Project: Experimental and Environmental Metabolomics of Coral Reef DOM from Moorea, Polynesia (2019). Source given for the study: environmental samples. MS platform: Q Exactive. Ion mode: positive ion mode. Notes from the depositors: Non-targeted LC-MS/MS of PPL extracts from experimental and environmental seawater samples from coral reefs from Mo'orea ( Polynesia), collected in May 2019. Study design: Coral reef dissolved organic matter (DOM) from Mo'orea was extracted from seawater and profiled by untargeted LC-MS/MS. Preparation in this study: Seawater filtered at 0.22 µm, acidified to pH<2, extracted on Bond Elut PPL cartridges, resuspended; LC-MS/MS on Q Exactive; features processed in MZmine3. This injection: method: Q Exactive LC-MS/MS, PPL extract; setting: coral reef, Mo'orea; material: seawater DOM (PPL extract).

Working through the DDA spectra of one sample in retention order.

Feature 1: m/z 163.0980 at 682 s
1. 81.0450;37 C4H5N2+ (loss of C4H6N2)
2. 82.0528;38
3. 95.0605;10 C5H7N2+ (loss of C3H4N2)
4. 97.0762;15 C5H9N2+ (loss of C3H2N2)
5. 98.0712;3
6. 122.0714;100 C6H8N3+ (loss of C2H3N)
7. 123.0792;39 C6H9N3+•
8. 136.0871;35 C7H10N3+ (loss of HCN)
9. 140.0820;23
10. 163.0980;97 C8H11N4+ precursor
What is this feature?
Ion formula C8H11N4+; adduct and structure open.

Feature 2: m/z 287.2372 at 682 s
1. 95.0858;10 C7H11+ (loss of C13H20O)
2. 109.1015;9 C8H13+ (loss of C12H18O)
3. 135.0806;16 C9H11O+ (loss of C11H20)
4. 135.1169;11 C10H15+ (loss of C10H16O)
5. 159.1173;10 C12H15+ (loss of C8H16O)
6. 175.1121;13 C12H15O+ (loss of C8H16)
7. 185.1329;18 C14H17+ (loss of C6H14O)
8. 213.1642;10 C16H21+ (loss of C4H10O)
9. 269.2265;21 C20H29+ (loss of H2O)
10. 287.2365;100 C20H31O+ precursor
Identity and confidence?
Ion formula C20H31O+; adduct and structure open.

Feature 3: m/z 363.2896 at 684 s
1. 95.0855;4
2. 107.0856;5 C8H11+
3. 119.0856;5 C9H11+
4. 121.1012;5 C9H13+
5. 133.1013;7 C10H13+
6. 135.1171;5 C10H15+
7. 175.1483;4 C13H19+ (loss of C10H20O3)
8. 191.1433;8 C13H19O+ (loss of C10H20O2)
9. 303.2687;21 C21H35O+ (loss of C2H4O2)
10. 331.2636;100 C22H35O2+ (loss of CH4O)
Identity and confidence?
Ion formula C23H39O3+; adduct and structure open.

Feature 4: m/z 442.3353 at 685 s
1. 81.0701;58 C6H9+
2. 83.0858;29 C6H11+
3. 95.0856;62 C7H11+
4. 97.1013;31 C7H13+
5. 109.1013;38 C8H13+
6. 121.1014;21 C9H13+
7. 123.1170;24 C9H15+
8. 301.2890;38 C22H37+ (loss of C3H11NO3S)
9. 319.3000;100 C22H39O+ (loss of C3H9NO2S)
10. 336.3264;61 C22H42NO+ (loss of C3H6O2S)
Which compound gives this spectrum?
Formula C25H47NO3S ([M+H]+), rings plus double bonds: 3. No structure assigned.

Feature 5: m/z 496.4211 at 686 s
1. 83.0858;4 C6H11+
2. 85.1014;16 C6H13+
3. 89.0598;100
4. 97.1014;5 C7H13+
5. 133.0860;59
6. 177.1123;18
7. 195.1228;4
8. 283.1754;23 C12H27O7+
9. 285.2791;7
10. 479.3944;22 C26H55O7+ (loss of NH3)
Annotation?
Ion C26H58NO7+, likely [M+NH4]+ of C26H54O7; structure open.
Chance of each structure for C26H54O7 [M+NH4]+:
3,6,9,12,15,18-Hexaoxadotriacontan-1-ol, CCCCCCCCCCCCCCOCCOCCOCCOCCOCCOCCO: 0.57
other: 0.43

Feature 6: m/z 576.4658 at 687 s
1. 83.0857;4 C6H11+
2. 85.1013;13 C6H13+
3. 97.1013;10 C7H13+
4. 105.0006;100 C3H5O2S+
5. 111.1169;9 C8H15+
6. 123.0111;7 C3H7O3S+
7. 273.1884;7 C15H29O2S+
8. 291.1991;6 C15H31O3S+
9. 345.2097;14
10. 531.4081;13 C30H59O5S+ (loss of C2H7N)
What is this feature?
Ion C32H66NO5S+, likely [M+NH4]+ of C32H62O5S; structure open. Class: Carboxylic acids and derivatives.

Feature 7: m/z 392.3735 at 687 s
1. 85.1015;13 C6H13+
2. 89.0599;100
3. 90.0631;8
4. 107.0705;6 C4H11O3+
5. 133.0860;34
6. 149.0237;10
7. 150.0273;6
8. 151.0968;45 C6H15O4+
9. 195.1227;8
10. 347.3165;25 C20H43O4+ (loss of C2H7N)
Best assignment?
Ion C22H50NO4+, likely [M+NH4]+ of C22H46O4; structure open.
Chance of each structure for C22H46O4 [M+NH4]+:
2-[2-(2-hexadecoxyethoxy)ethoxy]ethanol, CCCCCCCCCCCCCCCCOCCOCCOCCO: 0.50
other: 0.50

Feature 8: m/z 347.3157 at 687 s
1. 85.1014;17 C6H13+
2. 89.0598;100
3. 107.0704;6 C4H11O3+
4. 133.0860;22
5. 151.0967;36 C6H15O4+ (loss of C14H28)
Identity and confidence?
Ion formula C20H43O4+; adduct and structure open.
